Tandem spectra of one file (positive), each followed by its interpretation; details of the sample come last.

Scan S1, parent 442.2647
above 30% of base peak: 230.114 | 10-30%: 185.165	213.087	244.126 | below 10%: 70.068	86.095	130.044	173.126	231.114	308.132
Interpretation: Likely formula C20H35N5O6 ([M+H]+, ion C20H36N5O6+). Estimated probability 0.93. Elutes at 1.8 min.
Peak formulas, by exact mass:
m/z 244.126 C5H18N5O6+ loss of C15H18
m/z 230.114 C9H16N3O4+
m/z 213.087 C9H13N2O4+
m/z 185.165 C10H21N2O+
m/z 86.095 C5H12N+
Structure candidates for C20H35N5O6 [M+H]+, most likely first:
8% CCC(C)C(N)C(=O)NC(C(=O)N1CCCC1C(=O)NC(CC(N)=O)C(=O)O)C(C)C (in silico)
4% CC(C)CC(N)C(=O)NC(C(=O)N1CCCC1C(=O)NC(CC(N)=O)C(=O)O)C(C)C (in silico)
88% not listed

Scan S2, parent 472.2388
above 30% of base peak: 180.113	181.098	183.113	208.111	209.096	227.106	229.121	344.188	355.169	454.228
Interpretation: Likely formula C20H33N5O8 ([M+H]+, ion C20H34N5O8+). Estimated probability 0.94. Elutes at 1.9 min.
Peak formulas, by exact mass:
m/z 454.228 C20H32N5O7+ loss of H2O
m/z 229.121 C15H17O2+
m/z 227.106 C15H15O2+
m/z 209.096 C15H13O+
m/z 208.111 C15H14N+
m/z 183.113 C9H15N2O2+
m/z 181.098 C9H13N2O2+
m/z 180.113 C9H14N3O+
Structure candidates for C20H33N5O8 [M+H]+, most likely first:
12% CC(C)C(NC(=O)C(CCC(=O)O)NC(=O)C1CCCN1C(=O)C(N)CCC(N)=O)C(=O)O (in silico)
88% not listed

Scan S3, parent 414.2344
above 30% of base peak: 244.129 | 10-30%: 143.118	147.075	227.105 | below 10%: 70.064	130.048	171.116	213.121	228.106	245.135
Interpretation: Likely formula C18H31N5O6 ([M+H]+, ion C18H32N5O6+). Class: Polypeptides. Estimated probability 0.95. Elutes at 1.9 min.
Peak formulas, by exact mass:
m/z 244.129 C10H18N3O4+ loss of C8H14N2O2
m/z 171.116 C13H15+
m/z 143.118 C7H15N2O+
m/z 70.064 C4H8N+
Structure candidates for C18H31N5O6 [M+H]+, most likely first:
11% CCC(C)C(NC(=O)CN)C(=O)N1CCCC1C(=O)NC(CCC(N)=O)C(=O)O (in silico)
5% CC(C)CC(NC(=O)CN)C(=O)N1CCCC1C(=O)NC(CCC(N)=O)C(=O)O (in silico)
84% not listed

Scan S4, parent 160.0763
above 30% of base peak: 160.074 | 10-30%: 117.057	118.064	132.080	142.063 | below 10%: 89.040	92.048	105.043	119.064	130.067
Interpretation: Likely formula C10H9NO ([M+H]+, ion C10H10NO+). Estimated probability 0.96. Elutes at 2.1 min.
Peak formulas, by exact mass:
m/z 160.074 precursor
m/z 142.063 C10H8N+ loss of H2O
m/z 132.080 C9H10N+ loss of CO
m/z 130.067 C9H8N+ loss of CH2O
m/z 118.064 C8H8N+ loss of C2H2O
m/z 92.048 C6H6N+ loss of C4H4O
m/z 89.040 C7H5+ loss of C3H5NO
Structure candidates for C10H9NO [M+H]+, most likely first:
12% Hydroxymethylquinoline, Cc1cc(O)c2ccccc2n1
88% not listed

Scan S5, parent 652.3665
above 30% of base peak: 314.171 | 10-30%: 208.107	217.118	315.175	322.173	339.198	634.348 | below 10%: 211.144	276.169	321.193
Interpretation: Likely formula C30H49N7O9 ([M+H]+, ion C30H50N7O9+). Class: Polypeptides. Estimated probability 0.98. Elutes at 2.1 min.
Peak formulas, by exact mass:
m/z 211.144 C11H19N2O2+
m/z 208.107 C10H14N3O2+
Structure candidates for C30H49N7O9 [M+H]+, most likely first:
8% CC(C)CC(NC(=O)C1CCCN1C(=O)C(N)CCC(N)=O)C(=O)N1CCCC1C(=O)N1CCCC1C(=O)NC(C(=O)O)C(C)O (in silico)
4% CCC(C)C(NC(=O)C1CCCN1C(=O)C(N)CCC(N)=O)C(=O)N1CCCC1C(=O)N1CCCC1C(=O)NC(C(=O)O)C(C)O (in silico)
88% not listed

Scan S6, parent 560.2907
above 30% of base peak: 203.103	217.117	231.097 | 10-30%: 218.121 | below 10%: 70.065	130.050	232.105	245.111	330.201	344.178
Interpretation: Likely formula C24H41N5O10 ([M+H]+, ion C24H42N5O10+). Class: Polypeptides. Estimated probability 0.96. Elutes at 2.2 min.
Peak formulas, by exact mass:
m/z 232.105 C7H14N5O4+
m/z 231.097 C9H15N2O5+
m/z 203.103 C8H15N2O4+
m/z 70.065 C4H8N+
Structure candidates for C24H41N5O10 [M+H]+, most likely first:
12% CCC(C)C(NC(=O)C(CCC(=O)O)NC(=O)C(N)C(C)O)C(=O)N1CCCC1C(=O)NC(C(=O)O)C(C)O (in silico)
7% CC(C)CC(NC(=O)C(CCC(=O)O)NC(=O)C(N)C(C)O)C(=O)N1CCCC1C(=O)NC(C(=O)O)C(C)O (in silico)
81% not listed

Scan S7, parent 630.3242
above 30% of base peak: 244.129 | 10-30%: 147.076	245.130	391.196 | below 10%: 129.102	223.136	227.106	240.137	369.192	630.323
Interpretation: Likely formula C30H43N7O8 ([M+H]+, ion C30H44N7O8+). Class: Polypeptides. Estimated probability 0.95. Elutes at 2.3 min.
Peak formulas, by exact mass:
m/z 630.323 precursor
m/z 147.076 C5H11N2O3+
m/z 129.102 C6H13N2O+
Structure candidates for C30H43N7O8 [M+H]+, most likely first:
23% NCCCCC(NC(=O)C1CCC(=O)N1)C(=O)NC(Cc1ccccc1)C(=O)N1CCCC1C(=O)NC(CCC(N)=O)C(=O)O (in silico)
77% not listed

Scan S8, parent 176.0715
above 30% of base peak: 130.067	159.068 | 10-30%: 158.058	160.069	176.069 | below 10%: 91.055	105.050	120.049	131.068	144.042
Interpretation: Likely formula C10H9NO2 ([M+H]+, ion C10H10NO2+). Class: Quinolines and derivatives. Estimated probability 0.96. Elutes at 2.3 min.
Peak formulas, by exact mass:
m/z 176.069 precursor
m/z 91.055 C7H7+ loss of C3H3NO2
Structure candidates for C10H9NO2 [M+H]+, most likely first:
46% 1-hydroxy-2-methylquinolin-4-one, Cc1cc(=O)c2ccccc2n1O
54% not listed

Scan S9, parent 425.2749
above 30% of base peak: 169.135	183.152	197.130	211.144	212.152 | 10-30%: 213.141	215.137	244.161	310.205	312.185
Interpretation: Composition C21H37N4O5+; not identified further. Possibly formed in the source. Estimated probability 1.00. Elutes at 2.5 min.
Peak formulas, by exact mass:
m/z 215.137 C10H19N2O3+
m/z 211.144 C11H19N2O2+
m/z 169.135 C9H17N2O+

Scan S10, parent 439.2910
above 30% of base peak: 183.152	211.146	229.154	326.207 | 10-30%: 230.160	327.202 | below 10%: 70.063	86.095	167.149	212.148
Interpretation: Likely formula C22H38N4O5 ([M+H]+, ion C22H39N4O5+). Class: Polypeptides. Estimated probability 0.96. Elutes at 2.5 min.
Peak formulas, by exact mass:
m/z 327.202 C15H27N4O4+ loss of C7H12O
m/z 326.207 C16H28N3O4+ loss of C6H11NO
m/z 229.154 C11H21N2O3+
m/z 86.095 C5H12N+
Structure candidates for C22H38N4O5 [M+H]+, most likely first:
13% CC(C)CC(N)C(=O)N1CCCC1C(=O)N1CCCC1C(=O)NC(CC(C)C)C(=O)O
6% CCC(C)C(N)C(=O)N1CCCC1C(=O)N1CCCC1C(=O)NC(CC(C)C)C(=O)O (in silico)
5% CCC(C)C(N)C(=O)N1CCCC1C(=O)N1CCCC1C(=O)NC(C(=O)O)C(C)CC (in silico)
4% CCC(C)C(NC(=O)C1CCCN1C(=O)C1CCCN1C(=O)C(N)CC(C)C)C(=O)O (in silico)
72% not listed

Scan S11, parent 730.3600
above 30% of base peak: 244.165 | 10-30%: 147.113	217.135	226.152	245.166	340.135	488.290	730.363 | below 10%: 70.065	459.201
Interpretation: Likely formula C35H51N7O8S ([M+H]+, ion C35H52N7O8S+). Class: Polypeptides. Estimated probability 0.97. Elutes at 2.7 min.
Peak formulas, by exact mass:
m/z 730.363 precursor
m/z 244.165 C11H22N3O3+
m/z 147.113 C6H15N2O2+
m/z 70.065 C4H8N+
Structure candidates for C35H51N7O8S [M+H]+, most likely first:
22% CSCCC(NC(=O)C1CCC(=O)N1)C(=O)N1CCCC1C(=O)NC(Cc1ccccc1)C(=O)N1CCCC1C(=O)NC(CCCCN)C(=O)O (in silico)
78% not listed

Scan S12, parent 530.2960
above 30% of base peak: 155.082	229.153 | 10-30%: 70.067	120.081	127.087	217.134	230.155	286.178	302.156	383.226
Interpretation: Likely formula C27H39N5O6 ([M+H]+, ion C27H40N5O6+). Class: Polypeptides. Estimated probability 0.93. Elutes at 2.7 min.
Peak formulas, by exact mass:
m/z 229.153 C11H21N2O3+
m/z 217.134 C13H17N2O+
m/z 155.082 C7H11N2O2+
m/z 127.087 C6H11N2O+
m/z 120.081 C8H10N+
m/z 70.067 C4H8N+
Structure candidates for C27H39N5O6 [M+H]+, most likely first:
38% CCC(C)C(NC(=O)C1CCCN1C(=O)CNC(=O)C1CCCN1C(=O)C(N)Cc1ccccc1)C(=O)O
12% CC(C)CC(NC(=O)C1CCCN1C(=O)CNC(=O)C1CCCN1C(=O)C(N)Cc1ccccc1)C(=O)O (in silico)
50% not listed

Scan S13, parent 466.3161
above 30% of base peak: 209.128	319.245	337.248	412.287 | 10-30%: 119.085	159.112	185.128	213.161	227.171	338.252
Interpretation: Composition C26H44NO6+; not identified further. Estimated probability 0.99. Elutes at 3.6 min.
Peak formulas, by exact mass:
m/z 412.287 C26H38NO3+ loss of 3 H2O
m/z 119.085 C9H11+

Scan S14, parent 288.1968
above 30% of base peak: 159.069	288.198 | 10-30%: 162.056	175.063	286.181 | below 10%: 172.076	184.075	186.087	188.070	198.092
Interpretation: Composition C18H26NO2+; not identified further. Estimated probability 1.00. Elutes at 4.6 min.
Peak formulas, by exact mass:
m/z 288.198 precursor
m/z 188.070 C11H10NO2+ loss of C7H16
m/z 172.076 C11H10NO+ loss of C7H16O
m/z 162.056 C9H8NO2+ loss of C9H18

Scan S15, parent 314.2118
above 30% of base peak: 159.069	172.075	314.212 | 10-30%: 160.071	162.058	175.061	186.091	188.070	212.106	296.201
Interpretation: Likely formula C20H27NO2 ([M+H]+, ion C20H28NO2+). Class: Quinolines and derivatives. Estimated probability 0.91. Elutes at 4.7 min.
Peak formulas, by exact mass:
m/z 314.212 precursor
m/z 296.201 C20H26NO+ loss of H2O
m/z 212.106 C14H14NO+ loss of C6H14O
m/z 188.070 C11H10NO2+ loss of C9H18
m/z 186.091 C12H12NO+ loss of C8H16O
m/z 172.075 C11H10NO+ loss of C9H18O
Structure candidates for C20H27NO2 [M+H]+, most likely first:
30% 2-((Z)-undec-4'-enyl)-4-hydroxyquinoline N-oxide, CCCCCCC=CCCCc1cc(O)c2ccccc2[n+]1[O-]
70% not listed

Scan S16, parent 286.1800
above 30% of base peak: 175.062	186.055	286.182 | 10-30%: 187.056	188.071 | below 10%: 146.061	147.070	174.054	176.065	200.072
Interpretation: Likely formula C18H23NO2 ([M+H]+, ion C18H24NO2+). Class: Quinolines and derivatives. Estimated probability 0.94. Elutes at 5.2 min.
Peak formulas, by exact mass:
m/z 286.182 precursor
m/z 200.072 C12H10NO2+ loss of C6H14
m/z 188.071 C11H10NO2+ loss of C7H14
m/z 186.055 C11H8NO2+ loss of C7H16
m/z 174.054 C10H8NO2+ loss of C8H16
m/z 146.061 C9H8NO+ loss of C9H16O
Structure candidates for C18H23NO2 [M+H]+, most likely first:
30% 1-hydroxy-2-(non-1-en-1-yl)quinolin-4-one, CCCCCCCC=Cc1cc(=O)c2ccccc2n1O
12% CCCCCCCC=Cc1[nH]c2ccccc2c(=O)c1O (in silico)
58% not listed

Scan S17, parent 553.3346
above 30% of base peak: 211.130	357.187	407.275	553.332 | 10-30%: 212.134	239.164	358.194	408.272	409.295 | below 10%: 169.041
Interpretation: Likely formula C28H50O9 ([M+Na]+, ion C28H50NaO9+). Estimated probability 0.95. Elutes at 5.6 min.
Peak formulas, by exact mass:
m/z 553.332 precursor
m/z 407.275 C22H40NaO5+ loss of C6H10O4
m/z 211.130 C10H20NaO3+
Structure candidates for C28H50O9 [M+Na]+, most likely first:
19% CCCCCCC=CCC(CC(=O)OC(CCCCCCC)CC(=O)O)OC1OC(C)C(O)C(O)C1O
10% CCCCCCCC=CC(CC(=O)O)OC(=O)CC(CCCCCCC)OC1OC(C)C(O)C(O)C1O (in silico)
71% not listed

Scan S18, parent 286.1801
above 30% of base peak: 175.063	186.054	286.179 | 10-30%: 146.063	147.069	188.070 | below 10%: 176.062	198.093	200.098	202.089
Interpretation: Likely formula C18H23NO2 ([M+H]+, ion C18H24NO2+). Class: Quinolines and derivatives. Estimated probability 0.91. Elutes at 5.7 min.
Peak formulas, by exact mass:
m/z 198.093 C13H12NO+ loss of C5H12O
m/z 188.070 C11H10NO2+ loss of C7H14
m/z 186.054 C11H8NO2+ loss of C7H16
Structure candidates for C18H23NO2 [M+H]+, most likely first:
30% 1-hydroxy-2-(non-1-en-1-yl)quinolin-4-one, CCCCCCCC=Cc1cc(=O)c2ccccc2n1O
12% CCCCCCCC=Cc1[nH]c2ccccc2c(=O)c1O (in silico)
58% not listed

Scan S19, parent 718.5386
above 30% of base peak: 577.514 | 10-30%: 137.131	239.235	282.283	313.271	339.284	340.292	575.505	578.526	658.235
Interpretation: Likely formula C39H76NO8P ([M+H]+, ion C39H77NO8P+). Estimated probability 0.93. Elutes at 8.7 min.
Peak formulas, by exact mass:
m/z 578.526 C33H73NO4P+ loss of C6H4O4
m/z 575.505 C37H67O4+ loss of C2H10NO4P
m/z 313.271 C19H37O3+
m/z 239.235 C16H31O+
m/z 137.131 C10H17+

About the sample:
Organism or sample type: Pseudomonas aeruginosa
Acquired on: microTOF LC
Strain: PA14
Genotype: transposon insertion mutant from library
Extract: ethyl acetate/methanol
Title: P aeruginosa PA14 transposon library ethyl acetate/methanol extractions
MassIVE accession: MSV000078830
